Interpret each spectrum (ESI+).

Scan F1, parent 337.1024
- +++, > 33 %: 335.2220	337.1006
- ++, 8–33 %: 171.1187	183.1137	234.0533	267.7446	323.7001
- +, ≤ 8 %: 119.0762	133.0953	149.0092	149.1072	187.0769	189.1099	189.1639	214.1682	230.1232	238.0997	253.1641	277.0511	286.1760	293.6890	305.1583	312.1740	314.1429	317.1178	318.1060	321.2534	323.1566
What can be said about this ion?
Unassigned. tR 383 s.

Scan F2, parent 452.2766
- +++, > 33 %: 184.0759	311.2576 [C19H35O3+]	452.2820
- ++, 8–33 %: 82.9467	104.1048	109.1012 [C8H13+]	111.0822	253.2768	280.2668	285.2120	312.2371	391.2228 [C19H36O6P+ (C2H7NO lost)]	395.0290	434.2650 [C21H41NO6P+ (H2O lost)]	437.3504	450.2795	450.3230	450.3611
- +, ≤ 8 %: 122.1026	125.0017	133.1030	150.0949	205.1046	287.2005 [C19H27O2+]	309.1396	342.2918	347.3125 [C20H43O4+]	397.2545
Identity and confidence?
Precursor ion composition C21H43NO7P+; no structure assigned. tR 397 s.

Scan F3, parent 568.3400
- +++, > 33 %: 104.1070 [C5H14NO+]	184.0724 [C5H15NO4P+]	568.3400 [precursor]
- +, ≤ 8 %: 86.0957 [C5H12N+]	105.1097	107.0512	117.0691	125.0002 [C2H6O4P+]	181.0262	185.0731	201.1613	214.0810	257.1862	258.1080	337.2687	370.0397	403.2954	412.1517	469.2538	507.1935	548.4435	550.3284 [C30H49NO6P+ (H2O lost)]	551.3156	552.3614	557.7938	565.2582	565.4144	566.2753
What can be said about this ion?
Level 3: LPC 22:6 | C30H50NO7P | [M+H]+. The chain is known only by its carbons and double bonds. tR 421 s.

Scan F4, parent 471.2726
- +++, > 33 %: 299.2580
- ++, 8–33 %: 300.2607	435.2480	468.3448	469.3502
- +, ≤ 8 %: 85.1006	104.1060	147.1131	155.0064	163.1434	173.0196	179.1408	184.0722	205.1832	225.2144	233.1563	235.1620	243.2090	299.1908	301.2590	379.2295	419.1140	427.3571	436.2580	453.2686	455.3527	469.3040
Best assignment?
Unassigned. tR 424 s.

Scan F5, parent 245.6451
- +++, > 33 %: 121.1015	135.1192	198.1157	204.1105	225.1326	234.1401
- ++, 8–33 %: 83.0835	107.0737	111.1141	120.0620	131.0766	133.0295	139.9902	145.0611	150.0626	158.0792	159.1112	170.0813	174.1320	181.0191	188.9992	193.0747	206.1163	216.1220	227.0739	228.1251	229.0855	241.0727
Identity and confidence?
Unknown. tR 385 s.

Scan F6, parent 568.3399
- +++, > 33 %: 184.0729 [C5H15NO4P+]	568.3400 [precursor]
- ++, 8–33 %: 86.0975	104.1063 [C5H14NO+]	550.3373
- +, ≤ 8 %: 124.9978	135.1165	185.0760	258.1088	507.2528	551.3363	565.3440	565.4215	566.2319	566.3201
Which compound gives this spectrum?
lysophosphatidylcholine; LPC 22:6; C30H50NO7P; [M+H]+. tR 420 s.

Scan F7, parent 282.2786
- +++, > 33 %: 282.2780 [precursor]
- ++, 8–33 %: 252.2665 [C17H34N+ (CH2O lost)]
- +, ≤ 8 %: 81.0704 [C6H9+]	82.0706	84.0879	93.0683	95.0852 [C7H11+]	96.0814	97.1024	121.1000 [C9H13+]	135.1166 [C10H15+]	136.9274	149.0018	149.1334	150.1371	161.1350	172.9517	182.0467	223.1329	224.2468	228.9783	249.0739	249.1283	258.1328	261.8052	264.2709	265.2655	280.2661
Annotation?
The ion is C18H36NO+. tR 396 s.

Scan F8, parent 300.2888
- +++, > 33 %: 282.2779 [C18H36NO+ (H2O lost)]
- ++, 8–33 %: 95.0844 [C7H11+]	106.0849 [C4H12NO2+]	116.9707	135.1183	206.1917	219.1467	240.1419	252.2664 [C17H34N+ (CH4O2 lost)]	283.2038	283.2822	285.2418	297.1779	300.2908 [precursor]
- +, ≤ 8 %: 133.1006 [C10H13+]	142.9765	154.9425	189.0192	209.1403	246.9847	249.1092	264.2691	266.1556	269.1461	281.2973	288.1314	291.0942	291.1879
What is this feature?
The ion is C18H38NO2+. tR 405 s.

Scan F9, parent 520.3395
- +++, > 33 %: 184.0726 [C5H15NO4P+]	520.3398 [precursor]
- ++, 8–33 %: 104.1066 [C5H14NO+]
- +, ≤ 8 %: 86.0964	124.9989 [C2H6O4P+]	185.0755	258.1093	337.2713	502.3304
Best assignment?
lysophosphatidylcholine; LPC 18:2; C26H50NO7P; [M+H]+. The chain is known only by its carbons and double bonds. tR 417 s.

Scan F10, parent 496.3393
- +++, > 33 %: 184.0725 [C5H15NO4P+]	496.3394 [precursor]
- +, ≤ 8 %: 124.9995 [C2H6O4P+]	185.0758	478.3278	493.2584	494.3240
Identity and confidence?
The ion is C24H51NO7P+. Likely class: Glycerophospholipids. tR 425 s.

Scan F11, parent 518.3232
- +++, > 33 %: 104.1065 [C5H14NO+]	184.0720 [C5H15NO4P+]	518.3230 [precursor]
- +, ≤ 8 %: 86.0951	105.1101	107.0873	123.1159	125.0009	159.1166	163.0147	185.0745	187.1460	233.0051	258.1080	264.2712	317.2584	335.2542	481.3253	495.2648	498.5037	500.3124	501.3292	515.2623	515.3033	515.3705	516.3243
Identity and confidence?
lysophosphatidylcholine; LPC 18:3; C26H48NO7P; [M+H]+. tR 391 s.

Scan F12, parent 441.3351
- +++, > 33 %: 299.2576 [C18H35O3+]	422.2668	423.3254 [C29H43O2+ (H2O lost)]	439.3550	441.3346 [precursor]
- ++, 8–33 %: 95.0858 [C7H11+]	109.1003 [C8H13+]	121.0989	149.1308 [C11H17+]	155.0101	159.1159 [C12H15+]	163.1472 [C12H19+]	173.1312 [C13H17+]	175.1470 [C13H19+]	177.1635 [C13H21+]	187.1463 [C14H19+]	189.1635 [C14H21+]	191.1777 [C14H23+]	201.1623 [C15H21+]	203.1792 [C15H23+]	205.1915	233.1496	247.1657	268.2639	300.2624	395.3286 [C28H43O+ (CH2O2 lost)]	423.2804	424.3264
Best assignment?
The ion is C29H45O3+. tR 404 s.

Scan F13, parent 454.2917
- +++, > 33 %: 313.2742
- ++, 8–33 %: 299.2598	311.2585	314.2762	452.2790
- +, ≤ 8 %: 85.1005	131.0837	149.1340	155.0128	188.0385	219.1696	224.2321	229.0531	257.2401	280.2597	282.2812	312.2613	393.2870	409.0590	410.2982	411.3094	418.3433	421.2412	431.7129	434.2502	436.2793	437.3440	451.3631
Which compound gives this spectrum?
LPE 16:0, C21H44NO7P, [M+H]+; lysophosphatidylethanolamine by its class-specific fragments. Branching and the place of the chain on the backbone are not determined. tR 424 s.

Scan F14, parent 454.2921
- +++, > 33 %: 313.2727 [C19H37O3+]	454.2918 [precursor]
- ++, 8–33 %: 282.2782 [C18H36NO+]	314.2763	393.2397 [C19H38O6P+ (C2H7NO lost)]	436.2807 [C21H43NO6P+ (H2O lost)]
- +, ≤ 8 %: 155.0091	216.0620 [C5H15NO6P+]	315.2788	437.2858
Best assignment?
Level 3: LPE 16:0 | C21H44NO7P | [M+H]+. tR 432 s.

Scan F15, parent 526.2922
- +++, > 33 %: 385.2720 [C25H37O3+]	526.2941 [precursor]
- ++, 8–33 %: 386.2785 [C21H41NO3P+]	508.2821 [C27H43NO6P+ (H2O lost)]
- +, ≤ 8 %: 105.0692 [C8H9+]	119.0853 [C9H11+]	121.1020	131.0865	143.0847 [C11H11+]	159.1137	171.1849	176.1639 [C9H22NO2+]	184.0751 [C12H10NO+]	197.1310 [C15H17+]	211.1479 [C16H19+]	215.1749	304.1866	354.2798	363.2518 [C22H35O4+]	423.1859	431.0983	479.1999	507.7495	509.2827	523.3461	523.8275	524.2221	524.4331
Identity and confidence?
The ion is best explained as C27H45NO7P+. tR 416 s.

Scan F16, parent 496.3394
- +++, > 33 %: 184.0725 [C5H15NO4P+]	313.2734 [C19H37O3+]	496.3388 [precursor]
- ++, 8–33 %: 106.0495 [C3H8NO3+]	393.2382 [C19H38O6P+]	480.2728
- +, ≤ 8 %: 86.0972	88.0396 [C3H6NO2+]	124.9986 [C2H6O4P+]	155.0074	185.0747	239.2365	260.0534	314.2745	326.2706	481.2770	494.3285
What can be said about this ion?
The ion is C24H51NO7P+. Likely class: Glycerophospholipids. tR 428 s.

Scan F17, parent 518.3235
- +++, > 33 %: 184.0730 [C5H15NO4P+]	518.3237 [precursor]
- ++, 8–33 %: 104.1060 [C5H14NO+]	124.9995 [C2H6O4P+]
- +, ≤ 8 %: 86.0956 [C5H12N+]	185.0771	252.2707	258.1116	264.2712	335.2549	500.3123 [C26H47NO6P+ (H2O lost)]	501.3160	507.5080	515.3209
Best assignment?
Level 3: LPC 18:3 | C26H48NO7P | [M+H]+. tR 393 s.

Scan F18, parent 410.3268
- +++, > 33 %: 357.2784 [C24H37O2+ (2 H2O + NH3 lost)]
- ++, 8–33 %: 243.2116	358.2830	375.2870 [C24H39O3+ (H2O + NH3 lost)]	408.2507	410.3211 [precursor]
- +, ≤ 8 %: 119.0844 [C9H11+]	131.0882	133.1012 [C10H13+]	135.1165 [C10H15+]	149.1294	161.1297	163.1460	175.1507	181.1319	195.1338	201.1660	209.1492	215.1744	229.1930	235.1689	247.1650	275.1957	321.2580	339.2673 [C24H35O+ (H9NO3 lost)]	376.2888	403.2723	408.3070
What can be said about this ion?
[M+NH4]+ of C24H40O4. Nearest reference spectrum ChenoDeoxyCholic acid, CC(CCC(=O)O)C1CCC2C3C(O)CC4CC(O)CCC4(C)C3CCC12C; the fit is partial, so an isomer is as likely. Alternative with the same formula: Deoxycholic acid (CC(CCC(=O)O)C1CCC2C3CCC4CC(O)CCC4(C)C3CC(O)C12C). Compound class: Steroids and steroid derivatives. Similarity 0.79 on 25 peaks. tR 384 s.

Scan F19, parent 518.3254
- +++, > 33 %: 104.1070 [C5H14NO+]	184.0738 [C12H10NO+]	518.3260 [precursor]
- ++, 8–33 %: 516.3717
- +, ≤ 8 %: 105.1067	110.0688	117.0794	124.9965	130.9304	157.0614 [C4H14O4P+]	161.1368	173.1343	185.0661	203.1434	203.1813	238.1264	239.1283	280.9603	341.9181	371.7264	395.7457	416.6855	497.3187	500.3010	501.3190	507.4928	515.3329	516.3177
Which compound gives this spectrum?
Level 3: LPC 18:3 | C26H48NO7P | [M+H]+. tR 394 s.

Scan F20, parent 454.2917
- +++, > 33 %: 313.2726 [C19H37O3+]
- ++, 8–33 %: 311.2560 [C19H35O3+]	314.2762	452.2770	454.2928 [precursor]
- +, ≤ 8 %: 282.2787	312.2608	315.2794	439.3605
What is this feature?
Level 3: LPE 16:0 | C21H44NO7P | [M+H]+. tR 423 s.

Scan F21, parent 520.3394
- +++, > 33 %: 184.0724 [C5H15NO4P+]	518.3181	520.3367 [precursor]
- ++, 8–33 %: 104.1065 [C5H14NO+]	159.0741	233.0622	313.2714 [C19H37O3+]	433.2333 [C21H38O7P+ (C5H13N lost)]	481.3271 [C24H50O7P+ (C2HN lost)]	502.3254 [C26H49NO6P+ (H2O lost)]
- +, ≤ 8 %: 124.9997 [C2H6O4P+]	144.0644 [C6H10NO3+]	245.2313	258.1101	305.1169	305.1705	313.2170	337.2705 [C21H37O3+]	459.2204	468.6883	479.3027	500.2805	503.2856	503.3539	508.5125	517.2995	518.2646	518.4118
Annotation?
LPC 18:2, C26H50NO7P, [M+H]+; lysophosphatidylcholine by its class-specific fragments. The chain is known only by its carbons and double bonds. tR 429 s.

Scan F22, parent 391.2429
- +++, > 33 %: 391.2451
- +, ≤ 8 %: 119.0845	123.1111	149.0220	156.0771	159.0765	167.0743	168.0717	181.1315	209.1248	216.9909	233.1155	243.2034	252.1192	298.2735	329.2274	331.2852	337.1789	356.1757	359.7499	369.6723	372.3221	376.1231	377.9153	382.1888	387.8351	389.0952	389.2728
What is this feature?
Unassigned. tR 406 s.

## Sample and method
Organism or sample type: Mus musculus
MS platform: maXis
This injection: material: feces; treatment: control with PIC
Project: CalTech murine model autism study
Repository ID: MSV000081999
